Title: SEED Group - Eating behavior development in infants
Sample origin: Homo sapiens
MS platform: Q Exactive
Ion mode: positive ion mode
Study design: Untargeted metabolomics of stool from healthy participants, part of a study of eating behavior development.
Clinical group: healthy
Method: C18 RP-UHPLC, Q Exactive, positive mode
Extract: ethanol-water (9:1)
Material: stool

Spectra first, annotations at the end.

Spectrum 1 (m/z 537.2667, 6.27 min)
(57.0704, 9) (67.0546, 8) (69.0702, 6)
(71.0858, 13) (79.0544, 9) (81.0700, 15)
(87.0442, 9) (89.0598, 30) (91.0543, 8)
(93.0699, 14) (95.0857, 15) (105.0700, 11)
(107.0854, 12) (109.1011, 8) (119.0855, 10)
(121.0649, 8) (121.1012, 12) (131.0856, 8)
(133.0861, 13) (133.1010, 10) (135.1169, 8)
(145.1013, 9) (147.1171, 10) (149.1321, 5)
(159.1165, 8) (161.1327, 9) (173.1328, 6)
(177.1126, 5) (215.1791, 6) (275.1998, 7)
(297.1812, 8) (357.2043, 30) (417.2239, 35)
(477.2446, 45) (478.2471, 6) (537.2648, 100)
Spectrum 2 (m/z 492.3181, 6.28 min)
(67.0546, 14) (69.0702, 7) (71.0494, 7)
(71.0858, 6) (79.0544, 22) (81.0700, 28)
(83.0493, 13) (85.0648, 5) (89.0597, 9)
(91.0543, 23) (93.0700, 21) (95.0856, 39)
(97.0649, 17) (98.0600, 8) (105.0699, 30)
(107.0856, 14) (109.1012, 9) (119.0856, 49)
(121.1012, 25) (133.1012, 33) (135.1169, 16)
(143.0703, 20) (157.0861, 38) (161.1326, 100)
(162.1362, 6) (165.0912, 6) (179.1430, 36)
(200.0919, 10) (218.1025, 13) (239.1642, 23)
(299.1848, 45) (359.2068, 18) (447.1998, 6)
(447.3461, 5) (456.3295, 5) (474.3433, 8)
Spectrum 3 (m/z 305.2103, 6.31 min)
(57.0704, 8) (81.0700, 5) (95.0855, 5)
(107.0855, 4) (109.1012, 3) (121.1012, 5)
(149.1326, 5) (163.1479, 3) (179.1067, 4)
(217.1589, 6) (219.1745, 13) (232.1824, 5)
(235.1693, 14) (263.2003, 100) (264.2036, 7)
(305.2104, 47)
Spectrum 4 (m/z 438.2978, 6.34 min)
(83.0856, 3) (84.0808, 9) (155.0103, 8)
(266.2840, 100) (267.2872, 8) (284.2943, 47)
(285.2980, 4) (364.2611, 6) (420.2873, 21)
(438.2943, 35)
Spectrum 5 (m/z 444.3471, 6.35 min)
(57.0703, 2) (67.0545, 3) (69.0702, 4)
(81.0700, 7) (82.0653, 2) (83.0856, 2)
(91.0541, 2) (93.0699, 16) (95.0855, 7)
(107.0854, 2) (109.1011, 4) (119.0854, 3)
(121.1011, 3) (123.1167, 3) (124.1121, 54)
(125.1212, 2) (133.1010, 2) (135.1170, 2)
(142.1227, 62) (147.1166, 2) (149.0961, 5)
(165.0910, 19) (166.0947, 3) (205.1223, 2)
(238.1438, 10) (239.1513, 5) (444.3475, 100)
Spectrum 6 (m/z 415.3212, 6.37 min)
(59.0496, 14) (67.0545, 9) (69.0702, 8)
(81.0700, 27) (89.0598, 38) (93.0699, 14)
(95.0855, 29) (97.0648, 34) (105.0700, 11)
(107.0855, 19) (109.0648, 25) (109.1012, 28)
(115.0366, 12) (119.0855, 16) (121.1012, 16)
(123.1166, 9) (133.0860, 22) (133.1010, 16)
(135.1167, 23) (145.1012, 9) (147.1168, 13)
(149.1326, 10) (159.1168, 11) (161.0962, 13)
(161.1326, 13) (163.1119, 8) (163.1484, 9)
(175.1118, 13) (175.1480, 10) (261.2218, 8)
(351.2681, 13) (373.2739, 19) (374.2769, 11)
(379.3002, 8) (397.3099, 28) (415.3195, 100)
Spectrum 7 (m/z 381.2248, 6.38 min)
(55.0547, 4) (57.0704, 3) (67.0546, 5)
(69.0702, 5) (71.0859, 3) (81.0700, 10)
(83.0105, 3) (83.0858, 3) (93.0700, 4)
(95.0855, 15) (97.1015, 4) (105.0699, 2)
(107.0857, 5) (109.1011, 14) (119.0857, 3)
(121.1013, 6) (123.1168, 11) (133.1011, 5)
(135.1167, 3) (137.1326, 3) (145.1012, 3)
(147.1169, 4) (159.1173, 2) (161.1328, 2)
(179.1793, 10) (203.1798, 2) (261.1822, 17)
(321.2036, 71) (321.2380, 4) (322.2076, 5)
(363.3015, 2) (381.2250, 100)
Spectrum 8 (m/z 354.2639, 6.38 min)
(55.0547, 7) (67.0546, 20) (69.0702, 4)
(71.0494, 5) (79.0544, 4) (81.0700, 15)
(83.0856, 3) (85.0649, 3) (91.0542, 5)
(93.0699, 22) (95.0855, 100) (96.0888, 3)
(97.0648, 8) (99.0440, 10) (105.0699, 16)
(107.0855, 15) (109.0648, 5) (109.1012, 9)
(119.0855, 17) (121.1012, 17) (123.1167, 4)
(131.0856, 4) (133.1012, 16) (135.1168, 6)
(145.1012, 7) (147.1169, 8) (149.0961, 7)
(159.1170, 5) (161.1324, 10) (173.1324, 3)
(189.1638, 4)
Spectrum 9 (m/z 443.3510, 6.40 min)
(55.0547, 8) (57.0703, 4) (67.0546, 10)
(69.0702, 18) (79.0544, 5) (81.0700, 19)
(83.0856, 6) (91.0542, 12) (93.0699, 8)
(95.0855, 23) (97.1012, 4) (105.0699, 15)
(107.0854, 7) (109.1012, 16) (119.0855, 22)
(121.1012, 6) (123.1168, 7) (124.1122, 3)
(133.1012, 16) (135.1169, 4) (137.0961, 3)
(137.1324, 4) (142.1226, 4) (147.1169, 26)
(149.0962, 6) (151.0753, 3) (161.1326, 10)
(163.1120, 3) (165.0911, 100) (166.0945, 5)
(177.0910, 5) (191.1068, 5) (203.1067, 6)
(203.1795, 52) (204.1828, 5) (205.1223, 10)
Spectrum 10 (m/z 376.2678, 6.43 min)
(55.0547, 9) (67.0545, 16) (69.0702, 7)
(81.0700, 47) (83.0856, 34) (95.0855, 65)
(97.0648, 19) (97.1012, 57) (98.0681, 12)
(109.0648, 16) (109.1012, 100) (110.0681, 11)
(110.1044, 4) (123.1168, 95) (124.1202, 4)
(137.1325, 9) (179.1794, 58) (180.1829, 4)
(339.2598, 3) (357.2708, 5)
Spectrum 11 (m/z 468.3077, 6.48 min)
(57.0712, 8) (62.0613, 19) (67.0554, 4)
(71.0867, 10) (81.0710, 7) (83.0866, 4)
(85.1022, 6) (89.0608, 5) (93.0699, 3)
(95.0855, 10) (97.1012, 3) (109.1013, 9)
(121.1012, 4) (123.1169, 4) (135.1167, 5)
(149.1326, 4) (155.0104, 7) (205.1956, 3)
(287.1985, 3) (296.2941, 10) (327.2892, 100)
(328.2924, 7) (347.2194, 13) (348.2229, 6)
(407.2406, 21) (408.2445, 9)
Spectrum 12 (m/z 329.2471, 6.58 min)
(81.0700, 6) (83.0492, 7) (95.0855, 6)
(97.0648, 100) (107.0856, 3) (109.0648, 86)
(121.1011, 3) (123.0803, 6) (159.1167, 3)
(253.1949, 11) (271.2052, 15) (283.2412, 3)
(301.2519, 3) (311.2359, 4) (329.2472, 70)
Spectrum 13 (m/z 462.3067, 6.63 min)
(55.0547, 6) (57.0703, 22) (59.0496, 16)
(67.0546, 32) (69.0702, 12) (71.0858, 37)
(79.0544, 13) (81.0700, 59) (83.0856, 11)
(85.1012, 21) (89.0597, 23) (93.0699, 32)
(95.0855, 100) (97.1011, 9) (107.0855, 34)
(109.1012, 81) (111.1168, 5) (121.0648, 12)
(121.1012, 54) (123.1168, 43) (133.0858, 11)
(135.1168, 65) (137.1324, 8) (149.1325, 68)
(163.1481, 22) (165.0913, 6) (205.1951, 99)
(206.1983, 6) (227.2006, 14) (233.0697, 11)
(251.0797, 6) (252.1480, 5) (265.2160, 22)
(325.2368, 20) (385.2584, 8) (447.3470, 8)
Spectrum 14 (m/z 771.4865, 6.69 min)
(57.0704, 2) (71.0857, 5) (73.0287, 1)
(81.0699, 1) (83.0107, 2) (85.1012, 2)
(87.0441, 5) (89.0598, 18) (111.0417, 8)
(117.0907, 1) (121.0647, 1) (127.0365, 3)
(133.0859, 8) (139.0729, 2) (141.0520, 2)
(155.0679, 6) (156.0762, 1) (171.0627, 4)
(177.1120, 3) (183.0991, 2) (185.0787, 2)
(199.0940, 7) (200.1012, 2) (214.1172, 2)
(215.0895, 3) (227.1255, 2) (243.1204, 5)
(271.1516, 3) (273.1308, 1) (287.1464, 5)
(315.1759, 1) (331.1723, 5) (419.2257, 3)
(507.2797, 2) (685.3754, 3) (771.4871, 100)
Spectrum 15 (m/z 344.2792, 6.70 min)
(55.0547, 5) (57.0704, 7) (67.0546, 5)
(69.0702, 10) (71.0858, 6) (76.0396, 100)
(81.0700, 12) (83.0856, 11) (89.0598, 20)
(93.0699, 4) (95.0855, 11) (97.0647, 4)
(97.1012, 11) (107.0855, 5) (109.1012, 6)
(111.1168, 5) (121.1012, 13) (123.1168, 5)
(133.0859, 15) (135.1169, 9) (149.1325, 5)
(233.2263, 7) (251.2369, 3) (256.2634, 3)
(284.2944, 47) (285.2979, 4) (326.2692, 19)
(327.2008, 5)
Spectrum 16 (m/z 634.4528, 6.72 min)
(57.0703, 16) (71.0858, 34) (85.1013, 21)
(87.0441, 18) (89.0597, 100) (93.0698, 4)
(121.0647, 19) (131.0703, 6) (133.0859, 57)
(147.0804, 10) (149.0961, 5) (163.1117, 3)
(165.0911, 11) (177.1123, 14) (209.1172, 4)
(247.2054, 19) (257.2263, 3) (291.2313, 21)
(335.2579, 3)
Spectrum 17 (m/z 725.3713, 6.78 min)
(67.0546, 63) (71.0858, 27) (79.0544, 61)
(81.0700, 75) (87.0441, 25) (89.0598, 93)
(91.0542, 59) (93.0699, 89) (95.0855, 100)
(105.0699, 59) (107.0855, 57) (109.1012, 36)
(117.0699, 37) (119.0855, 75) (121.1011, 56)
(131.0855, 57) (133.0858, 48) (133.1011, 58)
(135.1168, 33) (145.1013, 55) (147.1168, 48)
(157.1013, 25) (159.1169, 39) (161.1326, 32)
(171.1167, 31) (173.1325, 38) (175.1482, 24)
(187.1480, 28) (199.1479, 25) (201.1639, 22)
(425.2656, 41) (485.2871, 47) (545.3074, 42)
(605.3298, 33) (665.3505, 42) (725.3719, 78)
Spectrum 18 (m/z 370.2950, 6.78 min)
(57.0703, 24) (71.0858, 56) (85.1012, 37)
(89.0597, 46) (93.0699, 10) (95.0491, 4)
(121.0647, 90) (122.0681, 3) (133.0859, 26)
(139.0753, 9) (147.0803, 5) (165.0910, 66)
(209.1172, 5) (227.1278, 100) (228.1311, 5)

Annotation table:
1 (537.2667): Ion C26H42NaO10+, likely [M+Na]+ of C26H42O10; structure open.
Annotated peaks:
- 57.0704: C4H9+
- 67.0546: C5H7+
- 69.0702: C5H9+
- 71.0858: C5H11+
- 79.0544: C6H7+
- 81.0700: C6H9+
- 87.0442: C4H7O2+
- 89.0598: C4H9O2+
- 91.0543: C7H7+
- 93.0699: C7H9+
- 95.0857: C7H11+
- 105.0700: C8H9+
- 107.0854: C8H11+
- 109.1011: C8H13+
- 119.0855: C9H11+
- 121.0649: C8H9O+
- 131.0856: C10H11+
- 135.1169: C10H15+
- 145.1013: C11H13+
- 147.1171: C11H15+
- 149.1321: C11H17+
- 159.1165: C12H15+
- 161.1327: C12H17+
- 173.1328: C13H17+
- 177.1126: C8H17O4+
- 215.1791: C16H23+
- 275.1998: C18H27O2+
- 297.1812: C18H26NaO2+
- 357.2043: C20H30NaO4+
- 417.2239: C22H34NaO6+
- 477.2446: C24H38NaO8+
- 537.2648: C26H42NaO10+ precursor
2 (492.3181): Ion C24H46NO9+, likely [M+NH4]+ of C24H42O9; structure open. Confidence 0.95.
Annotated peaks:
- 67.0546: C5H7+
- 69.0702: C5H9+
- 71.0494: C4H7O+
- 71.0858: C5H11+
- 79.0544: C6H7+
- 81.0700: C6H9+
- 83.0493: C5H7O+
- 85.0648: C5H9O+
- 89.0597: C4H9O2+
- 91.0543: C7H7+
- 93.0700: C7H9+
- 95.0856: C7H11+
- 97.0649: C6H9O+
- 105.0699: C8H9+
- 107.0856: C8H11+
- 109.1012: C8H13+
- 119.0856: C9H11+
- 135.1169: C10H15+
- 143.0703: C7H11O3+
- 157.0861: C8H13O3+
- 161.1326: C12H17+
- 165.0912: C10H13O2+
- 179.1430: C12H19O+
- 200.0919: C9H14NO4+
- 218.1025: C9H16NO5+
- 239.1642: C14H23O3+
- 299.1848: C16H27O5+
- 359.2068: C18H31O7+
3 (305.2103): Ion formula C19H29O3+; adduct and structure open.
Annotated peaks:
- 57.0704: C4H9+
- 81.0700: C6H9+
- 95.0855: C7H11+
- 107.0855: C8H11+
- 149.1326: C11H17+
- 217.1589: C15H21O+
- 219.1745: C15H23O+
- 235.1693: C15H23O2+
- 263.2003: C17H27O2+
- 305.2104: C19H29O3+ precursor
4 (438.2978): C21H44NO6P, seen as [M+H]+: LPE O-16:1. (ether lysophosphatidylethanolamine).
Annotated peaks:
- 83.0856: C6H11+
- 84.0808: C5H10N+
- 155.0103: C3H8O5P+
- 266.2840: C18H36N+
- 284.2943: C18H38NO+
- 364.2611: C18H39NO4P+
- 420.2873: C21H43NO5P+
- 438.2943: C21H45NO6P+ precursor
5 (444.3471): Tentative composition C28H46NO3+. Confidence 0.87.
Annotated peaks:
- 67.0545: C5H7+
- 69.0702: C5H9+
- 81.0700: C6H9+
- 93.0699: C7H9+
- 95.0855: C7H11+
- 109.1011: C8H13+
- 119.0854: C9H11+
- 123.1167: C9H15+
- 124.1121: C8H14N+
- 142.1227: C8H16NO+
- 149.0961: C10H13O+
- 165.0910: C10H13O2+
- 238.1438: C13H20NO3+
- 444.3475: C28H46NO3+ precursor
6 (415.3212): Ion formula C27H43O3+; adduct and structure open. Likely class: Steroids and steroid derivatives. Confidence 1.00.
Annotated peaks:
- 59.0496: C3H7O+
- 67.0545: C5H7+
- 69.0702: C5H9+
- 81.0700: C6H9+
- 93.0699: C7H9+
- 95.0855: C7H11+
- 97.0648: C6H9O+
- 105.0700: C8H9+
- 107.0855: C8H11+
- 109.0648: C7H9O+
- 109.1012: C8H13+
- 119.0855: C9H11+
- 123.1166: C9H15+
- 135.1167: C10H15+
- 145.1012: C11H13+
- 147.1168: C11H15+
- 149.1326: C11H17+
- 159.1168: C12H15+
- 161.0962: C11H13O+
- 161.1326: C12H17+
- 163.1119: C11H15O+
- 163.1484: C12H19+
- 175.1118: C12H15O+
- 175.1480: C13H19+
- 261.2218: C18H29O+
- 351.2681: C25H35O+
- 373.2739: C24H37O3+
- 379.3002: C27H39O+
- 397.3099: C27H41O2+
- 415.3195: C27H43O3+ precursor
7 (381.2248): Ion C19H34NaO6+, likely [M+Na]+ of C19H34O6; structure open.
Annotated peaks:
- 55.0547: C4H7+
- 57.0704: C4H9+
- 67.0546: C5H7+
- 69.0702: C5H9+
- 81.0700: C6H9+
- 83.0105: C2H4NaO2+
- 83.0858: C6H11+
- 93.0700: C7H9+
- 95.0855: C7H11+
- 97.1015: C7H13+
- 107.0857: C8H11+
- 109.1011: C8H13+
- 123.1168: C9H15+
- 137.1326: C10H17+
- 145.1012: C11H13+
- 147.1169: C11H15+
- 179.1793: C13H23+
- 261.1822: C15H26NaO2+
- 321.2036: C17H30NaO4+
- 381.2250: C19H34NaO6+ precursor
8 (354.2639): Ion C20H36NO4+, likely [M+NH4]+ of C20H32O4; structure open. Confidence 0.95.
Annotated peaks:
- 55.0547: C4H7+
- 67.0546: C5H7+
- 69.0702: C5H9+
- 71.0494: C4H7O+
- 79.0544: C6H7+
- 81.0700: C6H9+
- 91.0542: C7H7+
- 93.0699: C7H9+
- 95.0855: C7H11+
- 97.0648: C6H9O+
- 99.0440: C5H7O2+
- 105.0699: C8H9+
- 107.0855: C8H11+
- 109.0648: C7H9O+
- 109.1012: C8H13+
- 119.0855: C9H11+
- 131.0856: C10H11+
- 135.1168: C10H15+
- 145.1012: C11H13+
- 147.1169: C11H15+
- 149.0961: C10H13O+
- 159.1170: C12H15+
- 161.1324: C12H17+
9 (443.3510): Ion formula C29H47O3+; adduct and structure open.
Annotated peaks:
- 55.0547: C4H7+
- 67.0546: C5H7+
- 69.0702: C5H9+
- 79.0544: C6H7+
- 81.0700: C6H9+
- 83.0856: C6H11+
- 91.0542: C7H7+
- 93.0699: C7H9+
- 95.0855: C7H11+
- 97.1012: C7H13+
- 105.0699: C8H9+
- 107.0854: C8H11+
- 109.1012: C8H13+
- 119.0855: C9H11+
- 123.1168: C9H15+
- 135.1169: C10H15+
- 137.1324: C10H17+
- 147.1169: C11H15+
- 149.0962: C10H13O+
- 161.1326: C12H17+
- 165.0911: C10H13O2+
- 177.0910: C11H13O2+
- 191.1068: C12H15O2+
- 203.1067: C13H15O2+
- 203.1795: C15H23+
- 205.1223: C13H17O2+
10 (376.2678): Ion C19H38NO6+, likely [M+NH4]+ of C19H34O6; structure open.
Candidates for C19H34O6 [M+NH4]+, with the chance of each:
- (8,10-diacetyloxy-5,7,9-trimethyldecyl) acetate, CC(=O)OCCCCC(C)CC(C)C(OC(C)=O)C(C)COC(C)=O 0.08
- 2,2-bis(acetyloxymethyl)undecyl acetate, CCCCCCCCCC(COC(C)=O)(COC(C)=O)COC(C)=O 0.06
- CCCCCCCCCCC(OC(C)=O)C(COC(C)=O)OC(C)=O (in silico) 0.03
- other 0.83
Annotated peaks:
- 55.0547: C4H7+
- 67.0545: C5H7+
- 69.0702: C5H9+
- 81.0700: C6H9+
- 83.0856: C6H11+
- 95.0855: C7H11+
- 97.0648: C6H9O+
- 97.1012: C7H13+
- 109.0648: C7H9O+
- 109.1012: C8H13+
- 123.1168: C9H15+
- 137.1325: C10H17+
- 179.1794: C13H23+
11 (468.3077): Level 3: LPE 17:0 | C22H46NO7P | [M+H]+.
Annotated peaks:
- 95.0855: C7H11+
- 109.1013: C8H13+
- 123.1169: C9H15+
- 135.1167: C10H15+
- 149.1326: C11H17+
- 155.0104: C3H8O5P+
- 296.2941: C19H38NO+
- 327.2892: C20H39O3+
12 (329.2471): Ion formula C22H33O2+; adduct and structure open. Likely class: Steroids and steroid derivatives. Confidence 1.00.
Annotated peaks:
- 81.0700: C6H9+
- 83.0492: C5H7O+
- 95.0855: C7H11+
- 97.0648: C6H9O+
- 109.0648: C7H9O+
- 123.0803: C8H11O+
- 253.1949: C19H25+
- 271.2052: C19H27O+
- 329.2472: C22H33O2+ precursor
13 (462.3067): Ion C23H44NO8+, likely [M+NH4]+ of C23H40O8; structure open. Likely class: Carboxylic acids and derivatives.
Annotated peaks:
- 55.0547: C4H7+
- 57.0703: C4H9+
- 59.0496: C3H7O+
- 67.0546: C5H7+
- 69.0702: C5H9+
- 71.0858: C5H11+
- 79.0544: C6H7+
- 81.0700: C6H9+
- 83.0856: C6H11+
- 85.1012: C6H13+
- 89.0597: C4H9O2+
- 93.0699: C7H9+
- 95.0855: C7H11+
- 97.1011: C7H13+
- 107.0855: C8H11+
- 109.1012: C8H13+
- 111.1168: C8H15+
- 121.0648: C8H9O+
- 123.1168: C9H15+
- 135.1168: C10H15+
- 137.1324: C10H17+
- 149.1325: C11H17+
- 163.1481: C12H19+
- 165.0913: C10H13O2+
- 205.1951: C15H25+
- 227.2006: C14H27O2+
- 265.2160: C17H29O2+
- 325.2368: C19H33O4+
- 385.2584: C21H37O6+
14 (771.4865): Ion C39H72NaO13+, likely [M+Na]+ of C39H72O13; structure open. Confidence 0.97.
Candidates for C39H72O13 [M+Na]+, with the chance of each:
- CCCCCCC(C)(C)c1ccc(OCCOCCOCCOCCOCCOCCOCCOCCOCCOCCOCCOCCO)cc1 0.14
- CCCCCCCCCc1ccc(OCCOCCOCCOCCOCCOCCOCCOCCOCCOCCOCCOCCO)cc1 0.11
- other 0.75
Annotated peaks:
- 57.0704: C4H9+
- 71.0857: C5H11+
- 73.0287: C3H5O2+
- 81.0699: C6H9+
- 83.0107: C2H4NaO2+
- 85.1012: C6H13+
- 87.0441: C4H7O2+
- 89.0598: C4H9O2+
- 111.0417: C4H8NaO2+
- 117.0907: C6H13O2+
- 121.0647: C8H9O+
- 127.0365: C4H8NaO3+
- 139.0729: C6H12NaO2+
- 141.0520: C5H10NaO3+
- 155.0679: C6H12NaO3+
- 171.0627: C6H12NaO4+
- 177.1120: C8H17O4+
- 183.0991: C8H16NaO3+
- 185.0787: C7H14NaO4+
- 199.0940: C8H16NaO4+
- 215.0895: C8H16NaO5+
- 227.1255: C10H20NaO4+
- 243.1204: C10H20NaO5+
- 271.1516: C12H24NaO5+
- 273.1308: C11H22NaO6+
- 287.1464: C12H24NaO6+
- 315.1759: C23H23O+
- 331.1723: C14H28NaO7+
- 685.3754: C33H58NaO13+
- 771.4871: C39H72NaO13+ precursor
15 (344.2792): Ion formula C19H38NO4+; adduct and structure open. Likely class: Carboxylic acids and derivatives.
Annotated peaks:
- 55.0547: C4H7+
- 57.0704: C4H9+
- 67.0546: C5H7+
- 69.0702: C5H9+
- 71.0858: C5H11+
- 76.0396: C2H6NO2+
- 81.0700: C6H9+
- 83.0856: C6H11+
- 93.0699: C7H9+
- 95.0855: C7H11+
- 97.1012: C7H13+
- 107.0855: C8H11+
- 109.1012: C8H13+
- 111.1168: C8H15+
- 123.1168: C9H15+
- 135.1169: C10H15+
- 149.1325: C11H17+
- 233.2263: C17H29+
- 326.2692: C19H36NO3+
16 (634.4528): Putatively Nonoxynol-9 (C33H60O10, [M+NH4]+): CCCCCCCCCc1ccc(OCCOCCOCCOCCOCCOCCOCCOCCOCCO)cc1. (Benzenoids / Phenol ethers).
Annotated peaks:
- 57.0703: C4H9+
- 71.0858: C5H11+
- 85.1013: C6H13+
- 87.0441: C4H7O2+
- 89.0597: C4H9O2+
- 93.0698: C7H9+
- 121.0647: C8H9O+
- 131.0703: C6H11O3+
- 147.0804: C10H11O+
- 149.0961: C10H13O+
- 163.1117: C11H15O+
- 165.0911: C10H13O2+
- 177.1123: C8H17O4+
- 209.1172: C12H17O3+
- 247.2054: C17H27O+
- 291.2313: C19H31O2+
- 335.2579: C21H35O3+
17 (725.3713): Level 4: C37H56O14 | [M+H]+.
Annotated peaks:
- 67.0546: C5H7+
- 71.0858: C5H11+
- 79.0544: C6H7+
- 81.0700: C6H9+
- 87.0441: C4H7O2+
- 89.0598: C4H9O2+
- 91.0542: C7H7+
- 93.0699: C7H9+
- 95.0855: C7H11+
- 105.0699: C8H9+
- 107.0855: C8H11+
- 109.1012: C8H13+
- 117.0699: C9H9+
- 119.0855: C9H11+
- 131.0855: C10H11+
- 135.1168: C10H15+
- 145.1013: C11H13+
- 147.1168: C11H15+
- 157.1013: C12H13+
- 159.1169: C12H15+
- 161.1326: C12H17+
- 171.1167: C13H15+
- 173.1325: C13H17+
- 175.1482: C13H19+
- 187.1480: C14H19+
- 199.1479: C15H19+
- 201.1639: C15H21+
- 485.2871: C29H41O6+
- 605.3298: C33H49O10+
- 665.3505: C35H53O12+
- 725.3719: C37H57O14+ precursor
18 (370.2950): Ion C21H40NO4+, likely [M+NH4]+ of C21H36O4; structure open. Likely class: Phenol ethers.
Candidates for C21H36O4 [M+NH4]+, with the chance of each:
- CCCCCCC(C)(C)c1ccc(OCCOCCOCCO)cc1 0.29
- other 0.71
Annotated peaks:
- 57.0703: C4H9+
- 71.0858: C5H11+
- 85.1012: C6H13+
- 93.0699: C7H9+
- 121.0647: C8H9O+
- 139.0753: C8H11O2+
- 147.0803: C10H11O+
- 165.0910: C10H13O2+
- 227.1278: C12H19O4+
